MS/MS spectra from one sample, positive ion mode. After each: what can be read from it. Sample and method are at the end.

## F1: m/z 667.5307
227.179 1 C17H23+
269.227 1 C20H29+
293.225 5 C22H29+
311.237 11 C22H31O+
339.289 27 C21H39O3+
385.275 5 C25H37O3+
649.517 6 C43H69O4+ (loss of H2O)
667.530 100 precursor
Assignment: C43H71O5+; most likely C43H70O5 as [M+H]+. No structure assigned. Estimated probability 0.97. Observed at 7.5 min.

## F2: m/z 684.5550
293.225 6 C22H29+
295.242 5 C22H31+
311.238 10 C22H31O+
313.253 9 C22H33O+
337.275 88 C21H37O3+
339.290 100 C21H39O3+
363.290 4 C23H39O3+
385.275 17 C25H37O3+
387.291 16 C25H39O3+
649.522 23 C43H69O4+ (loss of H2O + NH3)
667.532 44 C43H71O5+ (loss of NH3)
684.557 74 precursor
Assignment: Fragments are those of a diacylglycerol. Mass fits DG 40:7, C43H70O5, as [M+NH4]+. Observed at 7.4 min.

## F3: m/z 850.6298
184.073 9 C5H15NO4P+
551.500 5 C35H67O4+
558.398 1
559.409 1 C31H60O6P+
575.499 2 C37H67O4+
577.517 16 C37H69O4+
579.542 1
681.580 1
709.592 3
763.612 1
791.504 2
792.625 1 C47H87NO6P+ (loss of C2H2O2)
815.635 2
850.639 100 precursor
Assignment: The ion is best explained as C49H89NO8P+. Observed at 7.5 min.

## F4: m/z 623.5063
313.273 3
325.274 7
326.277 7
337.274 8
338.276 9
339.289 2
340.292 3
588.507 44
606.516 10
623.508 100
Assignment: Unknown. Observed at 7.5 min.

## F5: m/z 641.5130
227.180 5 C17H23+
269.227 6 C20H29+
283.242 3 C21H31+
293.227 19 C22H29+
311.238 41 C22H31O+
313.274 84 C19H37O3+
385.274 15 C25H37O3+
623.504 14 C41H67O4+ (loss of H2O)
641.514 100 precursor
Assignment: C41H69O5+; most likely C41H68O5 as [M+H]+. No structure assigned. Estimated probability 0.98. Observed at 7.4 min.

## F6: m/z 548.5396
252.269 7 C17H34N+
264.269 76 C18H34N+
282.280 12 C18H36NO+
518.530 3 C35H68NO+ (loss of CH2O)
530.529 11 C36H68NO+ (loss of H2O)
548.542 100 precursor
Assignment: Composition C36H70NO2+; not identified further. Likely class: Sphingolipids. Estimated probability 1.00. Observed at 7.4 min.

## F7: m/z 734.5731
184.073 20 C5H15NO4P+
385.277 1
389.305 3 C25H41O3+
578.518 2
593.548 11 C38H73O4+
717.533 1
717.562 1
734.572 100 precursor
Assignment: Composition C40H81NO8P+; not identified further. Likely class: Glycerophospholipids. Estimated probability 0.99. Observed at 7.5 min.

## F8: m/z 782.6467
184.074 100 C9H12O4+•
264.269 13 C18H34N+
584.577 8 C40H74NO+
602.589 32 C40H76NO2+
620.600 4 C40H78NO3+
641.563 35
723.499 5
764.644 61 C46H86NO7+ (loss of H2O)
Assignment: Formula only (level 4): C46H87NO8, [M+H]+. Observed at 7.4 min.

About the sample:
Organism: Mus musculus
Medium: high fat diet for 10 weeks
Material: liver
Method: QTOF positive mode
Genotype: wild type
Study: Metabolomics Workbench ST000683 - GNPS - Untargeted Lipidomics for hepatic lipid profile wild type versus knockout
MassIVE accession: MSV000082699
